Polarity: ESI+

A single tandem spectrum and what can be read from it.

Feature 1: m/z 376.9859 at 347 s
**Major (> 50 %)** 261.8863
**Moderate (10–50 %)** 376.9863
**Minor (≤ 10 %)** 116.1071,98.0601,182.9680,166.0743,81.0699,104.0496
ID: Fragment formulas: 261.8863 C7H6Br2N+, 116.1071 C6H14NO+, 98.0601 C5H8NO+. [M+H]+ of C13H18Br2N2O: ambroxol, Nc1c(Br)cc(Br)cc1CNC1CCC(O)CC1, or an isomer much like it. Estimated probability 1.00.
